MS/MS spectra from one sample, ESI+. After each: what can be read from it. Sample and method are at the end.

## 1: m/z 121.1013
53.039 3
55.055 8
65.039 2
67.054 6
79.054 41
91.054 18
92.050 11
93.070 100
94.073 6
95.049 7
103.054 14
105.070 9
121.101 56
Composition C9H13+; not identified further. Confidence 1.00. Eluted at 198 s.
Peaks:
- m/z 55.055 C4H7+
- m/z 67.054 C5H7+
- m/z 79.054 C6H7+
- m/z 91.054 C7H7+
- m/z 93.070 C7H9+
- m/z 105.070 C8H9+

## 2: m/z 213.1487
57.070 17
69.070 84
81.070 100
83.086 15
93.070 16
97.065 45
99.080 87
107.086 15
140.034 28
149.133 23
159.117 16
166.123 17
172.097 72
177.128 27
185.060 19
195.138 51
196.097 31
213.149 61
Composition C12H21O3+; not identified further. Confidence 1.00. Eluted at 211 s.
Peaks:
- m/z 57.070 C4H9+
- m/z 69.070 C5H9+
- m/z 81.070 C6H9+
- m/z 83.086 C6H11+
- m/z 93.070 C7H9+
- m/z 97.065 C6H9O+
- m/z 99.080 C6H11O+
- m/z 107.086 C8H11+
- m/z 149.133 C11H17+
- m/z 159.117 C12H15+
- m/z 177.128 C12H17O+
- m/z 195.138 C12H19O2+
- m/z 213.149 C12H21O3+ (precursor)

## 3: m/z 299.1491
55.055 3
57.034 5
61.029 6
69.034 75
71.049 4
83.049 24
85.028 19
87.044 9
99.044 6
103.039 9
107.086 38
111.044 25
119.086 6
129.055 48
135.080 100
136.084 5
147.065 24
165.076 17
Ion C15H23O6+, likely [M+H]+ of C15H22O6; structure open. Confidence 0.98. Eluted at 199 s.
Candidates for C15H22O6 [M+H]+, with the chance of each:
- Cc1ccc(C2OCC(O)C(C(O)C(O)CO)O2)cc1C: 0.14
- Cc1ccc(C2OC(CO)C(O)C(C(O)CO)O2)cc1C: 0.11
- Cc1ccc(C2OCC(O)C(C(O)C(O)CO)O2)c(C)c1: 0.05
- not listed: 0.70
Peaks:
- m/z 57.034 C3H5O+
- m/z 61.029 C2H5O2+
- m/z 69.034 C4H5O+
- m/z 71.049 C4H7O+
- m/z 83.049 C5H7O+
- m/z 85.028 C4H5O2+
- m/z 87.044 C4H7O2+
- m/z 99.044 C5H7O2+
- m/z 103.039 C4H7O3+
- m/z 107.086 C8H11+
- m/z 111.044 C6H7O2+
- m/z 119.086 C9H11+
- m/z 129.055 C6H9O3+
- m/z 135.080 C9H11O+
- m/z 147.065 C6H11O4+
- m/z 165.076 C6H13O5+

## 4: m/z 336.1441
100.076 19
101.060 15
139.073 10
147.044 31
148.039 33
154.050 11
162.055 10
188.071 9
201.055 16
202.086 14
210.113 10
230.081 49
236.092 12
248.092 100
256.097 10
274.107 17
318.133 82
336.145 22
Ion C17H22NO6+, likely [M+H]+ of C17H21NO6; structure open. Confidence 0.90. Eluted at 203 s.
Peaks:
- m/z 100.076 C5H10NO+
- m/z 101.060 C5H9O2+
- m/z 147.044 C9H7O2+
- m/z 148.039 C8H6NO2+
- m/z 154.050 C7H8NO3+
- m/z 162.055 C9H8NO2+
- m/z 188.071 C11H10NO2+
- m/z 201.055 C12H9O3+
- m/z 202.086 C12H12NO2+
- m/z 210.113 C11H16NO3+
- m/z 230.081 C13H12NO3+
- m/z 236.092 C12H14NO4+
- m/z 248.092 C13H14NO4+
- m/z 256.097 C15H14NO3+
- m/z 274.107 C15H16NO4+
- m/z 318.133 C17H20NO5+
- m/z 336.145 C17H22NO6+ (precursor)

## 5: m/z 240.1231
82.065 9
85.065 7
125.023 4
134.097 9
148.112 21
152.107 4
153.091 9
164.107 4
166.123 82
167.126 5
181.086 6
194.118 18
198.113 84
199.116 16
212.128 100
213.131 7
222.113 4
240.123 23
Composition C12H18NO4+; not identified further. Confidence 0.99. Eluted at 212 s.
Peaks:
- m/z 82.065 C5H8N+
- m/z 85.065 C5H9O+
- m/z 125.023 C6H5O3+
- m/z 134.097 C9H12N+
- m/z 148.112 C10H14N+
- m/z 152.107 C9H14NO+
- m/z 153.091 C9H13O2+
- m/z 166.123 C10H16NO+
- m/z 181.086 C10H13O3+
- m/z 194.118 C11H16NO2+
- m/z 198.113 C10H16NO3+
- m/z 212.128 C11H18NO3+
- m/z 222.113 C12H16NO3+
- m/z 240.123 C12H18NO4+ (precursor)

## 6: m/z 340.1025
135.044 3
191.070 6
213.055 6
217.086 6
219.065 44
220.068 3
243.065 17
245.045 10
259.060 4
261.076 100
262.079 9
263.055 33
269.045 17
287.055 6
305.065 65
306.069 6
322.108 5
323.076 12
Ion C15H18NO8+, likely [M+NH4]+ of C15H14O8; structure open. Confidence 0.99. Eluted at 212 s.
Candidates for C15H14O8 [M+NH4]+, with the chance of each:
- COc1cc(O)c(C(=O)O)c(C2=CC(=O)OC2(C)CC(=O)O)c1: 0.30
- COc1cc(O)c2c(c1)C1(CC(=O)O)OC(=O)CC1(C)OC2=O: 0.16
- COc1cc(O)c2c(c1)C(=CC(=O)O)C(C)(CC(=O)O)OC2=O: 0.14
- COc1cc(O)c2c(c1)C1(CC(=O)OC1(C)CC(=O)O)OC2=O: 0.06
- not listed: 0.34
Peaks:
- m/z 191.070 C11H11O3+
- m/z 213.055 C13H9O3+
- m/z 217.086 C13H13O3+
- m/z 219.065 C12H11O4+
- m/z 243.065 C14H11O4+
- m/z 245.045 C13H9O5+
- m/z 259.060 C14H11O5+
- m/z 261.076 C14H13O5+
- m/z 263.055 C13H11O6+
- m/z 269.045 C15H9O5+
- m/z 287.055 C15H11O6+
- m/z 305.065 C15H13O7+
- m/z 323.076 C15H15O8+

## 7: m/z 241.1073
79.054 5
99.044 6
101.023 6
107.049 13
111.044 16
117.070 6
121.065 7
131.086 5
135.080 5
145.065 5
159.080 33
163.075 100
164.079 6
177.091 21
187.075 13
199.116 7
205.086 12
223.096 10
Ion C12H17O5+, likely [M+H]+ of C12H16O5; structure open. Confidence 0.91. Eluted at 200 s.
Peaks:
- m/z 79.054 C6H7+
- m/z 99.044 C5H7O2+
- m/z 101.023 C4H5O3+
- m/z 107.049 C7H7O+
- m/z 111.044 C6H7O2+
- m/z 117.070 C9H9+
- m/z 121.065 C8H9O+
- m/z 131.086 C10H11+
- m/z 135.080 C9H11O+
- m/z 145.065 C10H9O+
- m/z 159.080 C11H11O+
- m/z 163.075 C10H11O2+
- m/z 177.091 C11H13O2+
- m/z 187.075 C12H11O2+
- m/z 205.086 C12H13O3+
- m/z 223.096 C12H15O4+

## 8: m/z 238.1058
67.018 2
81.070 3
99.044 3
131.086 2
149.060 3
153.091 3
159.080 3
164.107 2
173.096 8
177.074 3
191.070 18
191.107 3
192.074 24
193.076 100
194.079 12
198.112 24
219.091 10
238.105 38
Not annotated. Eluted at 202 s.

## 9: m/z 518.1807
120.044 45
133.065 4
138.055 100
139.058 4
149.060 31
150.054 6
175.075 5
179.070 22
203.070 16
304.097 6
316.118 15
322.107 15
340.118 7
No confident match or formula. Eluted at 203 s.

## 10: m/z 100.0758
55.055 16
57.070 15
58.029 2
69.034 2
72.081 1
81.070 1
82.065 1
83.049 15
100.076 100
Composition C5H10NO+; not identified further. Confidence 1.00. Eluted at 211 s.
Peaks:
- m/z 55.055 C4H7+
- m/z 57.070 C4H9+
- m/z 58.029 C2H4NO+
- m/z 69.034 C4H5O+
- m/z 72.081 C4H10N+
- m/z 82.065 C5H8N+
- m/z 83.049 C5H7O+
- m/z 100.076 C5H10NO+ (precursor)

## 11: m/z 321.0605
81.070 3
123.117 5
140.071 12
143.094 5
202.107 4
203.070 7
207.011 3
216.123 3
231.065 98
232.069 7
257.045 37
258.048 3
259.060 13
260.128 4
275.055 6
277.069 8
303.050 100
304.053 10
Ion C15H13O8+, likely [M+H]+ of C15H12O8; structure open. Confidence 0.98. Eluted at 210 s.
Candidates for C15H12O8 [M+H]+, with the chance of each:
- alternarian acid, COc1cc(O)c(C(=O)O)c(-c2c(C)cc(C(=O)O)oc2=O)c1: 0.30
- Alternatain B, COc1cc(O)c(C(=O)O)c(-c2cc(=O)oc(C(=O)O)c2C)c1: 0.07
- COc1cc(O)c(C(=O)O)c(-c2c(C)cc(=O)oc2C(=O)O)c1: 0.04
- COc1cc(O)cc(-c2c(C)cc(C(=O)O)oc2=O)c1C(=O)O: 0.04
- COc1cc(O)c2c(=O)oc(C(=O)O)c(C(C)=CC(=O)O)c2c1: 0.03
- not listed: 0.52
Peaks:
- m/z 203.070 C12H11O3+
- m/z 231.065 C13H11O4+
- m/z 257.045 C14H9O5+
- m/z 259.060 C14H11O5+
- m/z 275.055 C14H11O6+
- m/z 303.050 C15H11O7+

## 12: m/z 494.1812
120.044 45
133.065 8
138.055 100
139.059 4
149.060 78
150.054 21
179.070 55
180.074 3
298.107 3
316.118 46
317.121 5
No annotation. Eluted at 198 s.

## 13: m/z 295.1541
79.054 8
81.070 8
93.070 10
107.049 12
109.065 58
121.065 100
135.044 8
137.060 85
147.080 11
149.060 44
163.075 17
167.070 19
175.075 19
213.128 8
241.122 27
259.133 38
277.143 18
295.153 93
Ion C16H23O5+, likely [M+H]+ of C16H22O5; structure open. Confidence 0.95. Eluted at 213 s.
Peaks:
- m/z 79.054 C6H7+
- m/z 81.070 C6H9+
- m/z 93.070 C7H9+
- m/z 107.049 C7H7O+
- m/z 109.065 C7H9O+
- m/z 121.065 C8H9O+
- m/z 135.044 C8H7O2+
- m/z 137.060 C8H9O2+
- m/z 147.080 C10H11O+
- m/z 149.060 C9H9O2+
- m/z 163.075 C10H11O2+
- m/z 167.070 C9H11O3+
- m/z 175.075 C11H11O2+
- m/z 213.128 C15H17O+
- m/z 241.122 C16H17O2+
- m/z 259.133 C16H19O3+
- m/z 277.143 C16H21O4+
- m/z 295.153 C16H23O5+ (precursor)

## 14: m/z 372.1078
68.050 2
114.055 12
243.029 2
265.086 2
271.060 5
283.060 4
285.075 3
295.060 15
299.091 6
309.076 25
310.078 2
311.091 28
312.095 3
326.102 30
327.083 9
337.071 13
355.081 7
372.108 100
Ion C19H18NO7+, likely [M+H]+ of C19H17NO7; structure open. Confidence 0.97. Eluted at 213 s.
Peaks:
- m/z 68.050 C4H6N+
- m/z 114.055 C5H8NO2+
- m/z 243.029 C13H7O5+
- m/z 265.086 C17H13O3+
- m/z 271.060 C15H11O5+
- m/z 283.060 C16H11O5+
- m/z 285.075 C16H13O5+
- m/z 295.060 C17H11O5+
- m/z 299.091 C17H15O5+
- m/z 309.076 C18H13O5+
- m/z 311.091 C18H15O5+
- m/z 326.102 C18H16NO5+
- m/z 337.071 C19H13O6+
- m/z 355.081 C19H15O7+
- m/z 372.108 C19H18NO7+ (precursor)

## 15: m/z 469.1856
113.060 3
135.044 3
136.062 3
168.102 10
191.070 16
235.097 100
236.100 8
Composition C26H29O8+; not identified further. Confidence 0.98. Eluted at 202 s.
Peaks:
- m/z 191.070 C11H11O3+
- m/z 235.097 C13H15O4+

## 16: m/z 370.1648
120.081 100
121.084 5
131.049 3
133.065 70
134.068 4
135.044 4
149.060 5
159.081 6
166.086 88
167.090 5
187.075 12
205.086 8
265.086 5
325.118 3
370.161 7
Ion C21H24NO5+, likely [M+H]+ of C21H23NO5; structure open. Likely class: Carboxylic acids and derivatives. Confidence 0.97. Eluted at 203 s.
Peaks:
- m/z 120.081 C8H10N+
- m/z 133.065 C9H9O+
- m/z 135.044 C8H7O2+
- m/z 149.060 C9H9O2+
- m/z 159.081 C11H11O+
- m/z 166.086 C9H12NO2+
- m/z 187.075 C12H11O2+
- m/z 205.086 C12H13O3+
- m/z 265.086 C17H13O3+
- m/z 370.161 C21H24NO5+ (precursor)

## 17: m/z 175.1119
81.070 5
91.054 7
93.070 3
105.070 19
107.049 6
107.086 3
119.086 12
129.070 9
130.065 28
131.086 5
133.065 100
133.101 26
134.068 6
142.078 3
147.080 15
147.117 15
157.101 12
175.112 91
Composition C12H15O+; not identified further. Confidence 0.99. Eluted at 206 s.
Peaks:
- m/z 81.070 C6H9+
- m/z 91.054 C7H7+
- m/z 105.070 C8H9+
- m/z 107.049 C7H7O+
- m/z 119.086 C9H11+
- m/z 129.070 C10H9+
- m/z 131.086 C10H11+
- m/z 133.065 C9H9O+
- m/z 133.101 C10H13+
- m/z 147.080 C10H11O+
- m/z 147.117 C11H15+
- m/z 157.101 C12H13+
- m/z 175.112 C12H15O+ (precursor)

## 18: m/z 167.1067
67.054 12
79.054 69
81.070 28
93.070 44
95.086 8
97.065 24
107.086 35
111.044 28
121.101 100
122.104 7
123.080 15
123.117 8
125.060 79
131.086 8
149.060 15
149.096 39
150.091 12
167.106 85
Composition C10H15O2+; not identified further. Confidence 1.00. Eluted at 207 s.
Peaks:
- m/z 67.054 C5H7+
- m/z 79.054 C6H7+
- m/z 81.070 C6H9+
- m/z 93.070 C7H9+
- m/z 95.086 C7H11+
- m/z 97.065 C6H9O+
- m/z 107.086 C8H11+
- m/z 111.044 C6H7O2+
- m/z 123.080 C8H11O+
- m/z 123.117 C9H15+
- m/z 125.060 C7H9O2+
- m/z 131.086 C10H11+
- m/z 149.096 C10H13O+
- m/z 167.106 C10H15O2+ (precursor)

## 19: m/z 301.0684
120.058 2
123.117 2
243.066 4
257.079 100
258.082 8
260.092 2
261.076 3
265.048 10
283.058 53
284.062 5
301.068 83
Ion C14H14NaO6+, likely [M+Na]+ of C14H14O6; structure open. Confidence 0.97. Eluted at 209 s.
Candidates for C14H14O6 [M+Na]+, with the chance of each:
- Alternarienonic acid, COc1cc(O)c(C(=O)O)c(C2=C(C)CC(O)C2=O)c1: 0.12
- COc1cc(O)c2c(c1)C(C(=O)O)=C(C)CC(O)C2=O: 0.03
- not listed: 0.85
Peaks:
- m/z 243.066 C14H11O4+
- m/z 257.079 C13H14NaO4+
- m/z 283.058 C14H12NaO5+
- m/z 301.068 C14H14NaO6+ (precursor)

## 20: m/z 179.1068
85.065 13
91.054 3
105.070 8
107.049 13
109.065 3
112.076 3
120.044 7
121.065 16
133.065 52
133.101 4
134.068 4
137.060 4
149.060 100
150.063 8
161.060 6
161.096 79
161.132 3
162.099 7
Composition C11H15O2+; not identified further. Confidence 1.00. Eluted at 203 s.
Peaks:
- m/z 85.065 C5H9O+
- m/z 105.070 C8H9+
- m/z 107.049 C7H7O+
- m/z 121.065 C8H9O+
- m/z 133.065 C9H9O+
- m/z 137.060 C8H9O2+
- m/z 149.060 C9H9O2+
- m/z 161.096 C11H13O+

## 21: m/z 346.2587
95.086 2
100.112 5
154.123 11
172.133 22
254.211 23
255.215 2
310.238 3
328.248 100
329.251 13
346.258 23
Ion C18H36NO5+, likely [M+H]+ of C18H35NO5; structure open. Confidence 0.97. Eluted at 201 s.
Peaks:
- m/z 100.112 C6H14N+
- m/z 154.123 C9H16NO+
- m/z 172.133 C9H18NO2+
- m/z 254.211 C15H28NO2+
- m/z 328.248 C18H34NO4+
- m/z 346.258 C18H36NO5+ (precursor)

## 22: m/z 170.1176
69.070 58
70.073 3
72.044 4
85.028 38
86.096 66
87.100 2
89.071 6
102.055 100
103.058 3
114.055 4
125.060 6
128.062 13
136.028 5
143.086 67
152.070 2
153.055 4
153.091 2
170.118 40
Composition C9H16NO2+; not identified further. Confidence 0.99. Eluted at 198 s.
Peaks:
- m/z 69.070 C5H9+
- m/z 85.028 C4H5O2+
- m/z 86.096 C5H12N+
- m/z 102.055 C4H8NO2+
- m/z 114.055 C5H8NO2+
- m/z 125.060 C7H9O2+
- m/z 170.118 C9H16NO2+ (precursor)

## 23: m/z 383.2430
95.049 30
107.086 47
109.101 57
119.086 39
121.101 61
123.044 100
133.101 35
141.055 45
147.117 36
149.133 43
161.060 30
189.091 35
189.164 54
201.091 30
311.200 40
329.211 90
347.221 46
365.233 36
Composition C21H35O6+; not identified further. Confidence 1.00. Eluted at 206 s.
Peaks:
- m/z 95.049 C6H7O+
- m/z 107.086 C8H11+
- m/z 109.101 C8H13+
- m/z 119.086 C9H11+
- m/z 123.044 C7H7O2+
- m/z 133.101 C10H13+
- m/z 141.055 C7H9O3+
- m/z 147.117 C11H15+
- m/z 149.133 C11H17+
- m/z 161.060 C10H9O2+
- m/z 189.091 C12H13O2+
- m/z 189.164 C14H21+
- m/z 201.091 C13H13O2+
- m/z 311.200 C21H27O2+
- m/z 329.211 C21H29O3+
- m/z 347.221 C21H31O4+
- m/z 365.233 C21H33O5+

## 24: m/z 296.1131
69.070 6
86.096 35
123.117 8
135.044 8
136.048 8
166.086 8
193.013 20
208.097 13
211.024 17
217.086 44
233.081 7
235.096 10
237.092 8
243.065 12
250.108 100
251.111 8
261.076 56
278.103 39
Ion C14H18NO6+, likely [M+H]+ of C14H17NO6; structure open. Confidence 0.87. Eluted at 209 s.
Peaks:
- m/z 69.070 C5H9+
- m/z 86.096 C5H12N+
- m/z 123.117 C9H15+
- m/z 135.044 C8H7O2+
- m/z 166.086 C9H12NO2+
- m/z 193.013 C9H5O5+
- m/z 208.097 C11H14NO3+
- m/z 211.024 C9H7O6+
- m/z 217.086 C13H13O3+
- m/z 233.081 C13H13O4+
- m/z 235.096 C13H15O4+
- m/z 243.065 C14H11O4+
- m/z 250.108 C13H16NO4+
- m/z 261.076 C14H13O5+
- m/z 278.103 C14H16NO5+

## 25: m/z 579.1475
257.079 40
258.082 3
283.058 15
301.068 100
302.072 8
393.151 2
Composition C28H28NaO12+; not identified further. Confidence 0.97. Eluted at 209 s.
Peaks:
- m/z 257.079 C13H14NaO4+
- m/z 283.058 C14H12NaO5+
- m/z 301.068 C14H14NaO6+

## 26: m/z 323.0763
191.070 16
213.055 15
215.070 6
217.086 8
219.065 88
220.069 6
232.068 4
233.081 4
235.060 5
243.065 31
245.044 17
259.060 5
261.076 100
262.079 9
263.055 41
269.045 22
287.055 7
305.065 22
Ion C15H15O8+, likely [M+H]+ of C15H14O8; structure open. Confidence 0.99. Eluted at 212 s.
Candidates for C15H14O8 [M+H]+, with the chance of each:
- COc1cc(O)c(C(=O)O)c(C2=CC(=O)OC2(C)CC(=O)O)c1: 0.32
- COc1cc(O)c2c(c1)C1(CC(=O)O)OC(=O)CC1(C)OC2=O: 0.08
- COc1cc(O)c2c(c1)C(=CC(=O)O)C(C)(CC(=O)O)OC2=O: 0.06
- not listed: 0.54
Peaks:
- m/z 191.070 C11H11O3+
- m/z 213.055 C13H9O3+
- m/z 215.070 C13H11O3+
- m/z 217.086 C13H13O3+
- m/z 219.065 C12H11O4+
- m/z 233.081 C13H13O4+
- m/z 235.060 C12H11O5+
- m/z 243.065 C14H11O4+
- m/z 245.044 C13H9O5+
- m/z 259.060 C14H11O5+
- m/z 261.076 C14H13O5+
- m/z 263.055 C13H11O6+
- m/z 269.045 C15H9O5+
- m/z 287.055 C15H11O6+
- m/z 305.065 C15H13O7+

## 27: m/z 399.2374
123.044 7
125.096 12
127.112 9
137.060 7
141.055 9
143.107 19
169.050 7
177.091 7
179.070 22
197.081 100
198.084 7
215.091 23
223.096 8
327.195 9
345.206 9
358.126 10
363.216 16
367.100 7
Composition C21H35O7+; not identified further. Confidence 0.98. Eluted at 205 s.
Peaks:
- m/z 123.044 C7H7O2+
- m/z 125.096 C8H13O+
- m/z 127.112 C8H15O+
- m/z 137.060 C8H9O2+
- m/z 141.055 C7H9O3+
- m/z 143.107 C8H15O2+
- m/z 169.050 C8H9O4+
- m/z 177.091 C11H13O2+
- m/z 179.070 C10H11O3+
- m/z 197.081 C10H13O4+
- m/z 215.091 C10H15O5+
- m/z 223.096 C12H15O4+
- m/z 327.195 C21H27O3+
- m/z 345.206 C21H29O4+
- m/z 363.216 C21H31O5+

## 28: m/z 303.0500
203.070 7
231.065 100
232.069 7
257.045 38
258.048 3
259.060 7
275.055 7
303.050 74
Composition C15H11O7+; not identified further. Confidence 1.00. Eluted at 211 s.
Peaks:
- m/z 203.070 C12H11O3+
- m/z 231.065 C13H11O4+
- m/z 257.045 C14H9O5+
- m/z 259.060 C14H11O5+
- m/z 275.055 C14H11O6+
- m/z 303.050 C15H11O7+ (precursor)

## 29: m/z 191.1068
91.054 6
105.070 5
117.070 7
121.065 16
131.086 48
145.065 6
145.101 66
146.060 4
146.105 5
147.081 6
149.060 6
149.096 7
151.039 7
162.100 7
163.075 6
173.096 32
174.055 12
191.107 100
Composition C12H15O2+; not identified further. Confidence 1.00. Eluted at 212 s.
Peaks:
- m/z 91.054 C7H7+
- m/z 105.070 C8H9+
- m/z 117.070 C9H9+
- m/z 121.065 C8H9O+
- m/z 131.086 C10H11+
- m/z 145.065 C10H9O+
- m/z 145.101 C11H13+
- m/z 147.081 C10H11O+
- m/z 149.060 C9H9O2+
- m/z 149.096 C10H13O+
- m/z 163.075 C10H11O2+
- m/z 173.096 C12H13O+
- m/z 191.107 C12H15O2+ (precursor)

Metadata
Organism or sample type: Alternaria
Instrument: Q Exactive
Time: 3 weeks
Material: fungal culture extract
Extract: ethyl acetate
Method: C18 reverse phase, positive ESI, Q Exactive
Project: Chemical and Genetic Fungal Diversity
Accession: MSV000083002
